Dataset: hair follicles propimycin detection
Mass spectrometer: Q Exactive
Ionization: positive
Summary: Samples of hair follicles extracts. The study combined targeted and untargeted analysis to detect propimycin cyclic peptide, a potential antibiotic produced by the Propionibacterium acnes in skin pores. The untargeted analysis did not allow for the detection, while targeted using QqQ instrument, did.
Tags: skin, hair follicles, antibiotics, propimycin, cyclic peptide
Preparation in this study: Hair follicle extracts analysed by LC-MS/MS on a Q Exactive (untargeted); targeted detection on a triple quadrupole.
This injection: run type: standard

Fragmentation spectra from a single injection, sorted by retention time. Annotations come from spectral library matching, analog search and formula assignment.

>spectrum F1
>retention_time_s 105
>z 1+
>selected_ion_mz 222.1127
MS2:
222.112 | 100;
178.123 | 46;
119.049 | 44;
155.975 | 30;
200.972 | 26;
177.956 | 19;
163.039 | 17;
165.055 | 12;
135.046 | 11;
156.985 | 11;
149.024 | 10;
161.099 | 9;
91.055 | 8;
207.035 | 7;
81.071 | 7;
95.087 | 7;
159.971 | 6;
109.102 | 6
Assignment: The ion is C12H16NO3+. Confidence 0.96.
Fragment ions: 222.112 = precursor; 178.123 = C11H16NO+ (loss of CO2); 165.055 = C9H9O3+ (loss of C3H7N); 163.039 = C9H7O3+ (loss of C3H9N); 149.024 = C8H5O3+ (loss of C4H11N); 119.049 = C8H7O+ (loss of C4H9NO2); 109.102 = C8H13+ (loss of C4H3NO3); 95.087 = C7H11+ (loss of C5H5NO3); 91.055 = C7H7+ (loss of C5H9NO3); 81.071 = C6H9+ (loss of C6H7NO3)

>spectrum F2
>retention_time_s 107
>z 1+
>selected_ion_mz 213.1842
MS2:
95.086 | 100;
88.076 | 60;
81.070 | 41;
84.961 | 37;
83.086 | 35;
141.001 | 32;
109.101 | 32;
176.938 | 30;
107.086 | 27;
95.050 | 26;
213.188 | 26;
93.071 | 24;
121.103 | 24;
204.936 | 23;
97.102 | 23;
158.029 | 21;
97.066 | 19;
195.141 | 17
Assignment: Likely formula C13H24O2 ([M+H]+, ion C13H25O2+). Confidence 0.92.
Fragment ions: 109.101 = C8H13+ (loss of C5H12O2); 107.086 = C8H11+ (loss of C5H14O2); 97.102 = C7H13+ (loss of C6H12O2); 97.066 = C6H9O+ (loss of C7H16O); 95.086 = C7H11+ (loss of C6H14O2); 95.050 = C6H7O+ (loss of C7H18O); 93.071 = C7H9+ (loss of C6H16O2); 83.086 = C6H11+ (loss of C7H14O2); 81.070 = C6H9+ (loss of C7H16O2)

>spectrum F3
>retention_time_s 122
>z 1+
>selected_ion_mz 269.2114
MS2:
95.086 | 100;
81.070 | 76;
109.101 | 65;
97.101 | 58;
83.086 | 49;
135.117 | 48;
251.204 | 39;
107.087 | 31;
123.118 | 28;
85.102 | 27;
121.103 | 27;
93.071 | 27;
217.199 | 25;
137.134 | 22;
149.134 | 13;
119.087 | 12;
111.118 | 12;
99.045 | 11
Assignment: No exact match. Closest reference: FA 16:1 ([M+H-H2O]+ 237.2213), shifted by +31.9898 (+O2). Ion formula C16H29O3+. Probably two more oxygens; the site is not known. The link is tentative.
Fragment ions: 137.134 = C10H17+ (loss of C6H12O3); 135.117 = C10H15+ (loss of C6H14O3); 121.103 = C9H13+ (loss of C7H16O3); 119.087 = C9H11+ (loss of C7H18O3); 111.118 = C8H15+ (loss of C8H14O3); 109.101 = C8H13+ (loss of C8H16O3); 107.087 = C8H11+ (loss of C8H18O3); 99.045 = C5H7O2+ (loss of C11H22O); 97.101 = C7H13+ (loss of C9H16O3); 95.086 = C7H11+ (loss of C9H18O3); 93.071 = C7H9+ (loss of C9H20O3); 85.102 = C6H13+ (loss of C10H16O3); 83.086 = C6H11+ (loss of C10H18O3); 81.070 = C6H9+ (loss of C10H20O3)

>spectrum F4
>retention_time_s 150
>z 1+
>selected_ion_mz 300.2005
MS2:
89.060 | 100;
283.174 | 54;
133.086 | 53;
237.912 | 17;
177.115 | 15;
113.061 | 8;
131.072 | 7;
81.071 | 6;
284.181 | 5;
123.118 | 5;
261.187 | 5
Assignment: [M+NH4]+ of C12H26O7: Hexaethylene glycol, OCCOCCOCCOCCOCCOCCO. Confidence 0.91.
Structure candidates for C12H26O7 [M+NH4]+, most likely first: Hexaethylene glycol, OCCOCCOCCOCCOCCOCCO (0.91); not listed (0.09)
Fragment ions: 283.174 = C12H27O7+ (loss of NH3); 133.086 = C6H13O3+ (loss of C6H17NO4); 131.072 = C6H11O3+ (loss of C6H19NO4); 123.118 = C9H15+ (loss of C3H15NO7); 113.061 = C6H9O2+ (loss of C6H21NO5); 89.060 = C4H9O2+; 81.071 = C6H9+

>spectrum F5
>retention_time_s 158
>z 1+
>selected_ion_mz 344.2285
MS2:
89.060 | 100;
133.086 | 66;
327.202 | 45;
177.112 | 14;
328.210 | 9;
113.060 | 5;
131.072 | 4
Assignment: [M+NH4]+ of C14H30O8: heptaethylene glycol, OCCOCCOCCOCCOCCOCCOCCO. Confidence 0.96.
Structure candidates for C14H30O8 [M+NH4]+, most likely first: heptaethylene glycol, OCCOCCOCCOCCOCCOCCOCCO (0.96); not listed (0.04)
Fragment ions: 327.202 = C14H31O8+ (loss of NH3); 177.112 = C8H17O4+ (loss of C6H17NO4); 133.086 = C6H13O3+; 131.072 = C6H11O3+; 113.060 = C6H9O2+; 89.060 = C4H9O2+

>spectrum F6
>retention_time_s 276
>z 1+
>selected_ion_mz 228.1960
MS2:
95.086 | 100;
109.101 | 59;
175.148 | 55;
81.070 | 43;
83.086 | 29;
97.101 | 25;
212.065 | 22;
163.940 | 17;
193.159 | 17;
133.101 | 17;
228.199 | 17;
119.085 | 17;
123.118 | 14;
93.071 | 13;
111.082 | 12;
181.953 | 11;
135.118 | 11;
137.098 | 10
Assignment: The ion is C13H26NO2+. Confidence 1.00.
Fragment ions: 193.159 = C13H21O+ (loss of H2O + NH3); 175.148 = C13H19+ (loss of 2 H2O + NH3); 135.118 = C10H15+ (loss of C3H11NO2); 133.101 = C10H13+ (loss of C3H13NO2); 123.118 = C9H15+ (loss of C4H11NO2); 119.085 = C9H11+ (loss of C4H15NO2); 111.082 = C7H11O+ (loss of C6H15NO); 109.101 = C8H13+ (loss of C5H13NO2); 97.101 = C7H13+ (loss of C6H13NO2); 95.086 = C7H11+ (loss of C6H15NO2); 93.071 = C7H9+ (loss of C6H17NO2); 83.086 = C6H11+ (loss of C7H15NO2); 81.070 = C6H9+ (loss of C7H17NO2)

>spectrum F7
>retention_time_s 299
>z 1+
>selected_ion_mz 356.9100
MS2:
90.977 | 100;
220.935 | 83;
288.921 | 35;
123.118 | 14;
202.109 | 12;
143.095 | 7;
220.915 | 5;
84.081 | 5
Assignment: No confident match or formula.

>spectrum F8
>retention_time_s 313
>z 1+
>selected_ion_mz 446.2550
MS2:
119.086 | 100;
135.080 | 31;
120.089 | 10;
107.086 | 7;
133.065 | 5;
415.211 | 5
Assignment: Likely formula C25H32O6 ([M+NH4]+, ion C25H36NO6+). Confidence 0.90.
Structure candidates for C25H32O6 [M+NH4]+, most likely first: Cc1ccc(C2OC(C(O)CO)C3OC(c4ccc(C)c(C)c4)OC(C)C3O2)cc1C (0.13); Cc1ccc(C2OC3COC(c4ccc(C(C)C)cc4)OC3C(C(O)CO)O2)cc1C (0.09); Cc1ccc(C2OCC3OC(c4ccc(C(C)C)cc4)OC(C(O)CO)C3O2)cc1C (0.05); not listed (0.73)
Fragment ions: 415.211 = C24H31O6+ (loss of CH5N); 135.080 = C9H11O+; 133.065 = C9H9O+; 119.086 = C9H11+; 107.086 = C8H11+

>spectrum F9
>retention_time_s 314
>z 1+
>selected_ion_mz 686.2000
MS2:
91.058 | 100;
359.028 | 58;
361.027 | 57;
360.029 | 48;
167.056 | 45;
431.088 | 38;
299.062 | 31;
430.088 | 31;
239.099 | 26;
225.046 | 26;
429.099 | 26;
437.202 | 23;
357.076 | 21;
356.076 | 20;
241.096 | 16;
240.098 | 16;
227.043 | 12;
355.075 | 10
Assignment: Unknown.

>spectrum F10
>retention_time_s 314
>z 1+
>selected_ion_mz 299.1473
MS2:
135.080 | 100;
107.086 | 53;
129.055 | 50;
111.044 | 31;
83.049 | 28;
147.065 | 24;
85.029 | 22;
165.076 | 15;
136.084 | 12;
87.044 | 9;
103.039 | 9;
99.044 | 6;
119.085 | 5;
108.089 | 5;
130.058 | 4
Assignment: Likely formula C15H22O6 ([M+H]+, ion C15H23O6+). Confidence 0.98.
Structure candidates for C15H22O6 [M+H]+, most likely first: Cc1ccc(C2OCC(O)C(C(O)C(O)CO)O2)cc1C (0.09); Cc1ccc(C2OC(CO)C(O)C(C(O)CO)O2)cc1C (0.08); Cc1ccc(C2OCC(O)C(C(O)C(O)CO)O2)c(C)c1 (0.06); not listed (0.77)
Fragment ions: 165.076 = C6H13O5+ (loss of C9H10O); 147.065 = C6H11O4+ (loss of C9H12O2); 135.080 = C9H11O+ (loss of C6H12O5); 129.055 = C6H9O3+ (loss of C9H14O3); 119.085 = C9H11+ (loss of C6H12O6); 111.044 = C6H7O2+ (loss of C9H16O4); 107.086 = C8H11+ (loss of C7H12O6); 103.039 = C4H7O3+ (loss of C11H16O3); 99.044 = C5H7O2+; 87.044 = C4H7O2+; 85.029 = C4H5O2+; 83.049 = C5H7O+

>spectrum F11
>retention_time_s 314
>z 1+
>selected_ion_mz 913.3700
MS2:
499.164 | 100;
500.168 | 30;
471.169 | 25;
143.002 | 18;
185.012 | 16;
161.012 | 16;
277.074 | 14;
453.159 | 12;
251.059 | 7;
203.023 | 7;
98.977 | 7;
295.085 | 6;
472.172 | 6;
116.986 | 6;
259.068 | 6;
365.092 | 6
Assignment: No annotation.

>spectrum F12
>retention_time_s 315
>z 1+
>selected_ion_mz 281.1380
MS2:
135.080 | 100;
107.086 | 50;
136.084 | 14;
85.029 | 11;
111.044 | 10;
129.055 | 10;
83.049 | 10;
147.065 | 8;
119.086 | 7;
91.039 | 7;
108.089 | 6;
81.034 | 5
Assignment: The ion is C15H21O5+. Confidence 0.99.
Structure candidates for C15H22O6 [M+H-H2O]+, most likely first: Cc1ccc(C2OC(CO)C(O)C(C(O)CO)O2)cc1C (0.09); Cc1ccc(C2OCC(O)C(C(O)C(O)CO)O2)c(C)c1 (0.05); not listed (0.86)
Fragment ions: 147.065 = C6H11O4+ (loss of C9H10O); 135.080 = C9H11O+ (loss of C6H10O4); 129.055 = C6H9O3+ (loss of C9H12O2); 119.086 = C9H11+ (loss of C6H10O5); 111.044 = C6H7O2+ (loss of C9H14O3); 107.086 = C8H11+ (loss of C7H10O5); 91.039 = C3H7O3+ (loss of C12H14O2); 85.029 = C4H5O2+ (loss of C11H16O3); 83.049 = C5H7O+ (loss of C10H14O4); 81.034 = C5H5O+

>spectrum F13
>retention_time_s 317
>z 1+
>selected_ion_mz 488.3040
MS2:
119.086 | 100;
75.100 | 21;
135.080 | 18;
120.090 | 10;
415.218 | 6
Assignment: The ion is C28H42NO6+. Confidence 0.96.
Fragment ions: 135.080 = C9H11O+; 119.086 = C9H11+

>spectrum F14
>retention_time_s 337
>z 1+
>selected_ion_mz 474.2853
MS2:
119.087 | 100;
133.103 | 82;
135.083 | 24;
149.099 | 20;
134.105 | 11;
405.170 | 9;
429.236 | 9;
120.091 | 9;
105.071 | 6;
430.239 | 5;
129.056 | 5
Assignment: Unknown.

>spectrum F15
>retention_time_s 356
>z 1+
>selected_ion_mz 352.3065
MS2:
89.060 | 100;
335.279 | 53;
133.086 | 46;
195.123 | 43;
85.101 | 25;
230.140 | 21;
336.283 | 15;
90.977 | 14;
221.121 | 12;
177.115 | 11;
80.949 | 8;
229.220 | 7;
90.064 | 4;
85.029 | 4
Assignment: Likely formula C18H38O5 ([M+NH4]+, ion C18H42NO5+). Confidence 0.96.
Structure candidates for C18H38O5 [M+NH4]+, most likely first: 2-[2-[2-(2-decoxyethoxy)ethoxy]ethoxy]ethanol, CCCCCCCCCCOCCOCCOCCOCCO (0.37); 2-[2-[2-[2-(8-methylnonoxy)ethoxy]ethoxy]ethoxy]ethanol, CC(C)CCCCCCCOCCOCCOCCOCCO (0.05); not listed (0.58)
Fragment ions: 335.279 = C18H39O5+ (loss of NH3); 195.123 = C8H19O5+ (loss of C10H23N); 85.101 = C6H13+; 85.029 = C4H5O2+

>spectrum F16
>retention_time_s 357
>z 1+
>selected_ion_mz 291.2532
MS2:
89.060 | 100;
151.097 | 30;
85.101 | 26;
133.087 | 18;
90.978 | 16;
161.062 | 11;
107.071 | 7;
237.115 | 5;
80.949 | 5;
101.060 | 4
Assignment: Likely formula C16H34O4 ([M+H]+, ion C16H35O4+). Likely class: Organooxygen compounds. Confidence 0.97.
Structure candidates for C16H34O4 [M+H]+, most likely first: 2-[2-(2-decoxyethoxy)ethoxy]ethanol, CCCCCCCCCCOCCOCCOCCO (0.30); 2-[2-[2-(8-methylnonoxy)ethoxy]ethoxy]ethanol, CC(C)CCCCCCCOCCOCCOCCO (0.16); 2-[2-[2-(7-methylnonoxy)ethoxy]ethoxy]ethanol, CCC(C)CCCCCCOCCOCCOCCO (0.06); 2-[2-[2-(3-methylnonoxy)ethoxy]ethoxy]ethanol, CCCCCCC(C)CCOCCOCCOCCO (0.06); not listed (0.42)
Fragment ions: 151.097 = C6H15O4+ (loss of C10H20); 107.071 = C4H11O3+ (loss of C12H24O); 101.060 = C5H9O2+ (loss of C11H26O2); 85.101 = C6H13+

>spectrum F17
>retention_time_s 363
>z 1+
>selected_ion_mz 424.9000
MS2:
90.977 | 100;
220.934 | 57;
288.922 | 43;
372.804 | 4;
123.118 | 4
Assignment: Not annotated.

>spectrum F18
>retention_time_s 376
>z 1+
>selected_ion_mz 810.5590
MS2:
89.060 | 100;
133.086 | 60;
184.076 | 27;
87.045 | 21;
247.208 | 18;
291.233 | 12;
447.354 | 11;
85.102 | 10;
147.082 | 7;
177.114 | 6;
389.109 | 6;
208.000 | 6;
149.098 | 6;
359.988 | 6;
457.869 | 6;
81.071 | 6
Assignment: The ion is C41H80NO14+. Likely class: Phenol ethers. Confidence 0.95.
Fragment ions: 389.109 = C16H21O11+; 291.233 = C19H31O2+; 247.208 = C17H27O+; 184.076 = C12H10NO+; 177.114 = C8H17O4+; 147.082 = C10H11O+; 133.086 = C6H13O3+; 89.060 = C4H9O2+; 87.045 = C4H7O2+; 85.102 = C6H13+; 81.071 = C6H9+

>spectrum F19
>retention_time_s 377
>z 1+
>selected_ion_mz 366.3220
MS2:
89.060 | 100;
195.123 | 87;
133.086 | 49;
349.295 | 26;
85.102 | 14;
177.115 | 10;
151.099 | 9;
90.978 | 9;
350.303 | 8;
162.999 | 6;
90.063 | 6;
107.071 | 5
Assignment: Likely formula C19H40O5 ([M+NH4]+, ion C19H44NO5+). Confidence 0.99.
Structure candidates for C19H40O5 [M+NH4]+, most likely first: 2-[2-[2-(2-undecoxyethoxy)ethoxy]ethoxy]ethanol, CCCCCCCCCCCOCCOCCOCCOCCO (0.49); not listed (0.51)
Fragment ions: 349.295 = C19H41O5+ (loss of NH3); 195.123 = C8H19O5+ (loss of C11H25N); 107.071 = C4H11O3+; 85.102 = C6H13+

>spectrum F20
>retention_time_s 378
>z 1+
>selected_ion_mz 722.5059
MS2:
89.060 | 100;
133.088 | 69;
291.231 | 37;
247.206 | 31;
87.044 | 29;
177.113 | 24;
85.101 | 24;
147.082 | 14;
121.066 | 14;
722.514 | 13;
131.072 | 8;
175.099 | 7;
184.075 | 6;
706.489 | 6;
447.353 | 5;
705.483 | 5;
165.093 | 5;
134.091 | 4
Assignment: The ion is C37H72NO12+. Confidence 0.98.
Fragment ions: 705.483 = C37H69O12+ (loss of NH3); 291.231 = C19H31O2+; 247.206 = C17H27O+; 184.075 = C12H10NO+; 177.113 = C8H17O4+; 131.072 = C6H11O3+; 121.066 = C8H9O+; 89.060 = C4H9O2+; 87.044 = C4H7O2+; 85.101 = C6H13+

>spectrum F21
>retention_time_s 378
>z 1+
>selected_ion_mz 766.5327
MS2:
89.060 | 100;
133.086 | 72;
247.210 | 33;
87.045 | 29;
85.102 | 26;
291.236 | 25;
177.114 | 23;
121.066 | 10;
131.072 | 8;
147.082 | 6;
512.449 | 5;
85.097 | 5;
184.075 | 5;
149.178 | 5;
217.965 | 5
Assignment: The ion is C39H76NO13+. Confidence 0.93.
Fragment ions: 184.075 = C12H10NO+; 133.086 = C6H13O3+; 131.072 = C6H11O3+; 121.066 = C8H9O+; 89.060 = C4H9O2+; 87.045 = C4H7O2+; 85.102 = C6H13+

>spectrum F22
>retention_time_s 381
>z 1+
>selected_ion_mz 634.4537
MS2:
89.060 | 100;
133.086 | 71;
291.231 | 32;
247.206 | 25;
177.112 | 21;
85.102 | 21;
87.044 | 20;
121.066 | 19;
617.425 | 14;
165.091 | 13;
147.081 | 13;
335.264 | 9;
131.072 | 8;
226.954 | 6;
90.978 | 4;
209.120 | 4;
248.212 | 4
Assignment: Putatively Nonoxynol-9 (C33H60O10, [M+NH4]+): CCCCCCCCCc1ccc(OCCOCCOCCOCCOCCOCCOCCOCCOCCO)cc1.
Fragment ions: 617.425 = C33H61O10+ (loss of NH3); 291.231 = C19H31O2+; 247.206 = C17H27O+; 177.112 = C8H17O4+; 165.091 = C10H13O2+; 147.081 = C10H11O+; 133.086 = C6H13O3+; 121.066 = C8H9O+; 89.060 = C4H9O2+; 87.044 = C4H7O2+; 85.102 = C6H13+

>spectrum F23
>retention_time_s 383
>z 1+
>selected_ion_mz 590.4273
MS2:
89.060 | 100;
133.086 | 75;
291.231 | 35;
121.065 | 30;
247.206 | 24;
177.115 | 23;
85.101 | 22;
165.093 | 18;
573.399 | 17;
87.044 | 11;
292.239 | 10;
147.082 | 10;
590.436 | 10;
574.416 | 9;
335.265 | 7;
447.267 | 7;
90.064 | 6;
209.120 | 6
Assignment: The ion is C31H60NO9+. Likely class: Phenol ethers. Confidence 1.00.
Fragment ions: 573.399 = C31H57O9+ (loss of NH3); 291.231 = C19H31O2+; 247.206 = C17H27O+; 121.065 = C8H9O+; 87.044 = C4H7O2+; 85.101 = C6H13+

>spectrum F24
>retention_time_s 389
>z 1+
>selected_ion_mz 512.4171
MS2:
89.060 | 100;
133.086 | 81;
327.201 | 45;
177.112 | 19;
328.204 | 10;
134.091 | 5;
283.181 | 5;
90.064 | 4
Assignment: Likely formula C26H54O8 ([M+NH4]+, ion C26H58NO8+). Likely class: Organooxygen compounds. Confidence 0.95.
Structure candidates for C26H54O8 [M+NH4]+, most likely first: Dodecylheptaglycol, CCCCCCCCCCCCOCCOCCOCCOCCOCCOCCOCCO (0.30); CCCCCCCCCCC(C)OCCOCCOCCOCCOCCOCCOCCO (in silico) (0.05); not listed (0.65)
Fragment ions: 327.201 = C14H31O8+ (loss of C12H27N); 177.112 = C8H17O4+; 133.086 = C6H13O3+; 89.060 = C4H9O2+

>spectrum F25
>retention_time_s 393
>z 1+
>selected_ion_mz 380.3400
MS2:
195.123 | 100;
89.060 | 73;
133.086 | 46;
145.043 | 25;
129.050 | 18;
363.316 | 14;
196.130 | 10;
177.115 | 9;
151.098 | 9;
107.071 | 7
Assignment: No annotation.

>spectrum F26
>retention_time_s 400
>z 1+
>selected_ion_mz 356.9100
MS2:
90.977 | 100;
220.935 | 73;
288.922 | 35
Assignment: Unknown.

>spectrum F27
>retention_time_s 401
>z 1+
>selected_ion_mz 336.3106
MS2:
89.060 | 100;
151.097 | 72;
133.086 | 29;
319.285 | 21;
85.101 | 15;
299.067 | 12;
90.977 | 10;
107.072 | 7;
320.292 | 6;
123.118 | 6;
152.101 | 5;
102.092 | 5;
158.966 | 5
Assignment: Triethylene Glycol Monododecyl Ether, CCCCCCCCCCCCOCCOCCOCCO or a close isomer (C18H38O4, [M+NH4]+). Confidence 0.92.
Structure candidates for C18H38O4 [M+NH4]+, most likely first: Triethylene Glycol Monododecyl Ether, CCCCCCCCCCCCOCCOCCOCCO (0.35); 2-[2-[2-(10-methylundecoxy)ethoxy]ethoxy]ethanol, CC(C)CCCCCCCCCOCCOCCOCCO (0.06); 2-[2-[2-(3-methylundecoxy)ethoxy]ethoxy]ethanol, CCCCCCCCC(C)CCOCCOCCOCCO (0.05); 2-[2-[2-(9-methylundecoxy)ethoxy]ethoxy]ethanol, CCC(C)CCCCCCCCOCCOCCOCCO (0.04); 2-[2-[2-(5-methylundecoxy)ethoxy]ethoxy]ethanol, CCCCCCC(C)CCCCOCCOCCOCCO (0.03); not listed (0.47)
Fragment ions: 319.285 = C18H39O4+ (loss of NH3); 151.097 = C6H15O4+ (loss of C12H27N); 123.118 = C9H15+; 107.072 = C4H11O3+; 85.101 = C6H13+

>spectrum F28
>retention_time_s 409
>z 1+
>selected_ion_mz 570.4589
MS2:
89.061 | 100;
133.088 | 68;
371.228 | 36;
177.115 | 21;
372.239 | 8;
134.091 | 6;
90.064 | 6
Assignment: The ion is C29H64NO9+. Likely class: Organooxygen compounds. Confidence 0.97.
Fragment ions: 371.228 = C16H35O9+ (loss of C13H29N); 89.061 = C4H9O2+

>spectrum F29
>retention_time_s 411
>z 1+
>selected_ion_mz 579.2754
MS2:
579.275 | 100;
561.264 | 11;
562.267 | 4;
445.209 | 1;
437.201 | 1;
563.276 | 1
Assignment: Not annotated.
